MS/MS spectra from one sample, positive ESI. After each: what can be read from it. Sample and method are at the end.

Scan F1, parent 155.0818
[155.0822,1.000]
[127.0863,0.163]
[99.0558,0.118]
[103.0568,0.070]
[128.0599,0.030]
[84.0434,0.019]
C7H11N2O2+; most likely C7H10N2O2 as [M+H]+. No structure assigned. (p = 0.90). RT = 1.0 min.
Fragment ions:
- m/z 84.0434 C4H6NO+ (C3H5NO lost)
- m/z 99.0558 C4H7N2O+ (C3H4O lost)
- m/z 127.0863 C6H11N2O+ (CO lost)
- m/z 155.0822 C7H11N2O2+ (precursor)

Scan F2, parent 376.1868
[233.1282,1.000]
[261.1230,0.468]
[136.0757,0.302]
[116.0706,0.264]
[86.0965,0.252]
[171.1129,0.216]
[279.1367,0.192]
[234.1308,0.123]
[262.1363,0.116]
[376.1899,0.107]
C19H26N3O5+; most likely C19H25N3O5 as [M+H]+. No structure assigned. (p = 0.96). RT = 1.0 min.
Candidates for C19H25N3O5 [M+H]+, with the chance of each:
- Pro-Tyr-Pro, O=C(NC(Cc1ccc(O)cc1)C(=O)N1CCCC1C(=O)O)C1CCCN1 (0.43)
- Tyr-Pro-Pro, NC(Cc1ccc(O)cc1)C(=O)N1CCCC1C(=O)N1CCCC1C(=O)O (0.03)
- something else (0.54)
Fragment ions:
- m/z 86.0965 C5H12N+
- m/z 116.0706 C5H10NO2+
- m/z 136.0757 C8H10NO+
- m/z 171.1129 C8H15N2O2+
- m/z 233.1282 C13H17N2O2+
- m/z 261.1230 C14H17N2O3+
- m/z 279.1367 C17H17N3O+•
- m/z 376.1899 C19H26N3O5+ (precursor)

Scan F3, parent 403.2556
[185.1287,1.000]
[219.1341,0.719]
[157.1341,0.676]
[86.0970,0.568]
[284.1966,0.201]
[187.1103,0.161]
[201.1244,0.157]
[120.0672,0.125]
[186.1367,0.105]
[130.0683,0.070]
C18H35N4O6+; most likely C18H34N4O6 as [M+H]+. No structure assigned. Class: Polypeptides. (p = 0.94). RT = 1.3 min.
Fragment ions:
- m/z 86.0970 C5H12N+
- m/z 120.0672 C7H8N2+•
- m/z 157.1341 C8H17N2O+
- m/z 185.1287 C9H17N2O2+
- m/z 187.1103 C13H15O+
- m/z 201.1244 C12H15N3+•
- m/z 219.1341 C9H19N2O4+
- m/z 284.1966 C14H26N3O3+

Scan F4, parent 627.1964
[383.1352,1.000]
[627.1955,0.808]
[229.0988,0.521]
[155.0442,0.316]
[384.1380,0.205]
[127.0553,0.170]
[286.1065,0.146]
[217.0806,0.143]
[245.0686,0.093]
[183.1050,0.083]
Unassigned. RT = 2.7 min

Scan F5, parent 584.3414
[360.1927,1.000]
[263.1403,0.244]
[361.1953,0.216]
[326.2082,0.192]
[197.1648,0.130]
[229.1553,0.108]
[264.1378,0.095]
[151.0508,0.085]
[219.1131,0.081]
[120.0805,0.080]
C31H46N5O6+; most likely C31H45N5O6 as [M+H]+. No structure assigned. (p = 0.93). RT = 3.0 min.
Fragment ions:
- m/z 120.0805 C8H10N+
- m/z 151.0508 C7H7N2O2+
- m/z 197.1648 C11H21N2O+
- m/z 219.1131 C12H15N2O2+
- m/z 229.1553 C11H21N2O3+
- m/z 264.1378 C18H18NO+

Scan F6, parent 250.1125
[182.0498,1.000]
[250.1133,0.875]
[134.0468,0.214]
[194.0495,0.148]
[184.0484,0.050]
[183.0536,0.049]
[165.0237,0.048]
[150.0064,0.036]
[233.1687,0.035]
C11H16N5S+; most likely C11H15N5S as [M+H]+. No structure assigned. (p = 0.96). RT = 3.1 min.
Candidates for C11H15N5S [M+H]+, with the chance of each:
- N-(3-methylbut-2-enyl)-2-methylsulfanyl-7H-purin-6-amine, CSc1nc(NCC=C(C)C)c2[nH]cnc2n1 (0.34)
- something else (0.66)
Fragment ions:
- m/z 134.0468 C5H4N5+
- m/z 165.0237 C6H5N4S+ (C5H11N lost)
- m/z 182.0498 C6H8N5S+ (C5H8 lost)
- m/z 194.0495 C7H8N5S+ (C4H8 lost)
- m/z 250.1133 C11H16N5S+ (precursor)

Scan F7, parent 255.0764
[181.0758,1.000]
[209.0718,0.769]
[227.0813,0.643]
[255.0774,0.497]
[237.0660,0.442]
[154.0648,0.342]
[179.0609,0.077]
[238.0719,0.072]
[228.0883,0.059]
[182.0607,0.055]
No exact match. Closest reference: 3-(9H-pyrido(3,4-b)indol-1-yl)propanoic acid, O=C(O)CCc1nccc2c1[nH]c1ccccc12 ([M+H]+ 241.0972), shifted by +13.9793 (+O -H2). Ion C14H11N2O3+, neutral C14H10N2O3. Treat the relationship as a lead only. RT = 3.1 min.
Fragment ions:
- m/z 154.0648 C11H8N+
- m/z 181.0758 C12H9N2+ (C2H2O3 lost)
- m/z 182.0607 C12H8NO+ (C2H3NO2 lost)
- m/z 209.0718 C13H9N2O+ (CH2O2 lost)
- m/z 237.0660 C14H9N2O2+ (H2O lost)
- m/z 255.0774 C14H11N2O3+ (precursor)

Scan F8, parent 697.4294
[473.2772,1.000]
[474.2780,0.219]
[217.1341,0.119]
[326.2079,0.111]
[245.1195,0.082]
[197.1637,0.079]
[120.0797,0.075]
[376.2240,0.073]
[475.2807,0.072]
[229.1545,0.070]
C37H57N6O7+; most likely C37H56N6O7 as [M+H]+. No structure assigned. (p = 0.92). RT = 3.2 min.
Fragment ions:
- m/z 120.0797 C8H10N+
- m/z 197.1637 C11H21N2O+
- m/z 217.1341 C13H17N2O+
- m/z 229.1545 C11H21N2O3+

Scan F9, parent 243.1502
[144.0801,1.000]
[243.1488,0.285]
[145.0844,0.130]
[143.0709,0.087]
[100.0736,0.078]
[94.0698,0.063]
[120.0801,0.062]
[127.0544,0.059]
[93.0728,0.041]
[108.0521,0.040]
C15H19N2O+; most likely C15H18N2O as [M+H]+. No structure assigned. (p = 0.91). RT = 3.3 min.
Candidates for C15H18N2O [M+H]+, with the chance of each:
- 2-cyclopropyl-N-[2-(1H-indol-3-yl)ethyl]acetamide, O=C(CC1CC1)NCCc1c[nH]c2ccccc12 (0.12)
- N-[2-(1H-indol-3-yl)ethyl]pent-4-enamide, C=CCCC(=O)NCCc1c[nH]c2ccccc12 (0.12)
- N-[2-(1H-indol-3-yl)ethyl]-3-methylbut-2-enamide, CC(C)=CC(=O)NCCc1c[nH]c2ccccc12 (0.08)
- CCC=CC(=O)NCCc1c[nH]c2ccccc12 (in silico) (0.07)
- something else (0.61)
Fragment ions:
- m/z 120.0801 C8H10N+
- m/z 127.0544 C10H7+
- m/z 144.0801 C10H10N+ (C5H9NO lost)
- m/z 243.1488 C15H19N2O+ (precursor)

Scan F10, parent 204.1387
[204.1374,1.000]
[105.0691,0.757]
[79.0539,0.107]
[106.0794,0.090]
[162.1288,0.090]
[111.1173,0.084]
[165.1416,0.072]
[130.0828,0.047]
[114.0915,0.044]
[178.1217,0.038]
Ion formula C13H18NO+; adduct and structure open. (p = 0.99). RT = 3.3 min.
Fragment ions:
- m/z 79.0539 C6H7+
- m/z 105.0691 C8H9+ (C5H9NO lost)
- m/z 111.1173 C8H15+ (C5H3NO lost)
- m/z 114.0915 C6H12NO+ (C7H6 lost)
- m/z 178.1217 C11H16NO+ (C2H2 lost)
- m/z 204.1374 C13H18NO+ (precursor)

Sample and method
Species named by the depositors: Homo sapiens
MS platform: maXis
Run details: strain: Klebsiella sp. 4 1 44FAA; setting: aerobic; extract: SPE, 100% methanol elution; material: culture supernatant; medium: tryptic soy broth; method: C18 reverse phase, positive ESI, maXis Impact HD
Data set: HMP cultures full set
Repository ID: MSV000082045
